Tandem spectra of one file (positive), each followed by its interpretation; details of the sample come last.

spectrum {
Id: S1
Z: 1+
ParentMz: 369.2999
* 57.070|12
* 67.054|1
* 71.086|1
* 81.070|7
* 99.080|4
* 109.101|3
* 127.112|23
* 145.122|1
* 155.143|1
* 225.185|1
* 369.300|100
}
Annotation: Ion formula C22H41O4+; adduct and structure open. Likely class: Fatty Acyls. RT 409 s. CE 23.
Annotated peaks: 57.070 = C4H9+; 71.086 = C5H11+; 81.070 = C6H9+; 99.080 = C6H11O+; 109.101 = C8H13+; 127.112 = C8H15O+; 155.143 = C10H19O+; 225.185 = C14H25O2+; 369.300 = precursor

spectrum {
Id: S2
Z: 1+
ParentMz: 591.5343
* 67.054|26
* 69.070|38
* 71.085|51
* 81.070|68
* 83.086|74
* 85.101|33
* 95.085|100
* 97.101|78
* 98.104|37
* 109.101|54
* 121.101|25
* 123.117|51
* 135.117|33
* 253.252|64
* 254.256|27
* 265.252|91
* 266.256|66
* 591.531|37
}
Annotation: Ion formula C38H71O4+; adduct and structure open. Likely class: Glycerolipids. RT 410 s. CE 23.
Annotated peaks: 67.054 = C5H7+; 69.070 = C5H9+; 71.085 = C5H11+; 81.070 = C6H9+; 83.086 = C6H11+; 85.101 = C6H13+; 95.085 = C7H11+; 97.101 = C7H13+; 109.101 = C8H13+; 121.101 = C9H13+; 123.117 = C9H15+; 135.117 = C10H15+; 253.252 = C17H33O+; 265.252 = C18H33O+; 591.531 = precursor

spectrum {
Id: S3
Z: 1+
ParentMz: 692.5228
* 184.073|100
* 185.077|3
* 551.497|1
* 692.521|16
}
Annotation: C37H75NO8P+; most likely C37H74NO8P as [M+H]+. No structure assigned. Likely class: Glycerophospholipids. RT 415 s. CE 23.
Annotated peaks: 184.073 = C5H15NO4P+; 692.521 = precursor

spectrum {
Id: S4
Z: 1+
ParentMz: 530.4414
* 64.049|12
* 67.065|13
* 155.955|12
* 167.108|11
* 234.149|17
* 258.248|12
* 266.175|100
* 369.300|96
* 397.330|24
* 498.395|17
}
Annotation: Ion formula C30H60NO6+; adduct and structure open. RT 416 s. CE 23.
Annotated peaks: 234.149 = C14H20NO2+; 266.175 = C15H24NO3+; 369.300 = C22H41O4+; 397.330 = C24H45O4+

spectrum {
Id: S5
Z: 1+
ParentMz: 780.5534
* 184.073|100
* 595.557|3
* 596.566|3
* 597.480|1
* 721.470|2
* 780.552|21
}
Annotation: Lipid: PC 36:5 (C44H78NO8P, [M+H]+). Only the total of carbons and double bonds is known. RT 419 s. CE 23.
Annotated peaks: 184.073 = C5H15NO4P+; 780.552 = precursor

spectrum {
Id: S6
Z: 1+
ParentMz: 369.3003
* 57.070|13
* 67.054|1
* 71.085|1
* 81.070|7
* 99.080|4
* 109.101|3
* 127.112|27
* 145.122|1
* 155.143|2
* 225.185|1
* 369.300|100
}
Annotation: Ion formula C22H41O4+; adduct and structure open. Likely class: Fatty Acyls. RT 420 s. CE 23.
Annotated peaks: 57.070 = C4H9+; 67.054 = C5H7+; 81.070 = C6H9+; 99.080 = C6H11O+; 109.101 = C8H13+; 127.112 = C8H15O+; 145.122 = C8H17O2+; 155.143 = C10H19O+; 369.300 = precursor

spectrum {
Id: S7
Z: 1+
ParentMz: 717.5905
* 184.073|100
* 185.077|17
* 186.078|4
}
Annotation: C40H82N2O6P+; most likely C40H81N2O6P as [M+H]+. No structure assigned. Likely class: Sphingolipids. RT 421 s. CE 23.
Annotated peaks: 184.073 = C5H15NO4P+

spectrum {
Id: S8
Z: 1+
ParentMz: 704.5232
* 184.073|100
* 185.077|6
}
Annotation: [M+H]+ of PC 30:1, C38H74NO8P. RT 423 s. CE 23.
Annotated peaks: 184.073 = C5H15NO4P+

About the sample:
Species: Homo sapiens
Instrument: Thermo Orbitrap Exploris 240
Material: cultured fibroblast cells
Time: 48 hours post infection
Strain: HFF-hTERT fibroblasts
Treatment: mock infection
Sample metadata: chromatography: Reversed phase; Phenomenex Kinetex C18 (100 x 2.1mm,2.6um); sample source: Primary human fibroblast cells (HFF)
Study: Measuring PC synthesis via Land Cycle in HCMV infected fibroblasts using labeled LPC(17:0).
